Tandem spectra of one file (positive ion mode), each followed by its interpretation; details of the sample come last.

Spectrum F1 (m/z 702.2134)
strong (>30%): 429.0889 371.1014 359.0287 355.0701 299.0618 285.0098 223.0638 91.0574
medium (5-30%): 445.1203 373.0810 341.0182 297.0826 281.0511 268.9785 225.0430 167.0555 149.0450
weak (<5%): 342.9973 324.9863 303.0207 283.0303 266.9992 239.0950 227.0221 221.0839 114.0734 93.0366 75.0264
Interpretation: Unknown. RT 714 s.

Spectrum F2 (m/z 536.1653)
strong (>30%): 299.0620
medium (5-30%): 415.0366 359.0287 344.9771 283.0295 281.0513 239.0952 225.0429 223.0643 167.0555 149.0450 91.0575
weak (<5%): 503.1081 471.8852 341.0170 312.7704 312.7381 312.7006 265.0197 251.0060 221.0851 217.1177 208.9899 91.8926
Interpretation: No confident match or formula. RT 719 s.

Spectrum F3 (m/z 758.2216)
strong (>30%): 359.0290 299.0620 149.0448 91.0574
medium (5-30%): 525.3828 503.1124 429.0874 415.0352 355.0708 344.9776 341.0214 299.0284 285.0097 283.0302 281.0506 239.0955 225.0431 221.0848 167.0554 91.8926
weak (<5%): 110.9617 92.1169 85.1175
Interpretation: Unknown. RT 737 s.

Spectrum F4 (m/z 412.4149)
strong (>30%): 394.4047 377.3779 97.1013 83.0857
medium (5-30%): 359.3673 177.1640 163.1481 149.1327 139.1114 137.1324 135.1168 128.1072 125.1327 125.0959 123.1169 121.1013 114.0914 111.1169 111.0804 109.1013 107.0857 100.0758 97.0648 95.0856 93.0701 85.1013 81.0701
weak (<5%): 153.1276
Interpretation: C26H54NO2+; most likely C26H53NO2 as [M+H]+. No structure assigned. Class: Fatty Acyls. RT 742 s.
Annotated peaks: 81.0701 C6H9+; 83.0857 C6H11+; 85.1013 C6H13+; 93.0701 C7H9+; 95.0856 C7H11+; 97.0648 C6H9O+; 97.1013 C7H13+; 100.0758 C5H10NO+; 107.0857 C8H11+; 109.1013 C8H13+; 111.0804 C7H11O+; 111.1169 C8H15+; 114.0914 C6H12NO+; 121.1013 C9H13+; 123.1169 C9H15+; 125.0959 C8H13O+; 125.1327 C9H17+; 128.1072 C7H14NO+; 135.1168 C10H15+; 137.1324 C10H17+; 139.1114 C9H15O+; 149.1327 C11H17+; 153.1276 C10H17O+; 163.1481 C12H19+; 177.1640 C13H21+; 359.3673 C26H47+; 377.3779 C26H49O+; 394.4047 C26H52NO+

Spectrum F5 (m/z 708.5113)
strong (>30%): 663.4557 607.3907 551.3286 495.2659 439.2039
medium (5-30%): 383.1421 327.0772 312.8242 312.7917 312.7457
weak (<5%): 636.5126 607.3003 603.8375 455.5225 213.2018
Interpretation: No confident match or formula. RT 743 s.

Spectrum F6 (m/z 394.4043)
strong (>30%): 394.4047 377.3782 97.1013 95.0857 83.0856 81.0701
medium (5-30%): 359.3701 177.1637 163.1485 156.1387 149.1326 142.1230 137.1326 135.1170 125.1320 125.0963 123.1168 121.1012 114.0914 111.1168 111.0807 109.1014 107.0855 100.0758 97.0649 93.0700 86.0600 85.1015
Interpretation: Composition C26H52NO+; not identified further. May be an in-source fragment of F4. RT 744 s.
Annotated peaks: 81.0701 C6H9+; 83.0856 C6H11+; 85.1015 C6H13+; 86.0600 C4H8NO+; 93.0700 C7H9+; 95.0857 C7H11+; 97.0649 C6H9O+; 97.1013 C7H13+; 100.0758 C5H10NO+; 107.0855 C8H11+; 109.1014 C8H13+; 111.0807 C7H11O+; 111.1168 C8H15+; 114.0914 C6H12NO+; 121.1012 C9H13+; 123.1168 C9H15+; 125.0963 C8H13O+; 125.1320 C9H17+; 135.1170 C10H15+; 137.1326 C10H17+; 142.1230 C8H16NO+; 149.1326 C11H17+; 156.1387 C9H18NO+; 163.1485 C12H19+; 177.1637 C13H21+; 377.3782 C26H49O+; 394.4047 precursor

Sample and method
Source given for the study: Ocean Environmental Samples
Instrument: Q Exactive
Run details: method: Q Exactive
Data set: 220420 EcoHABMBARI0421 EnvMetabOrbi
Keywords: Ocean
Repository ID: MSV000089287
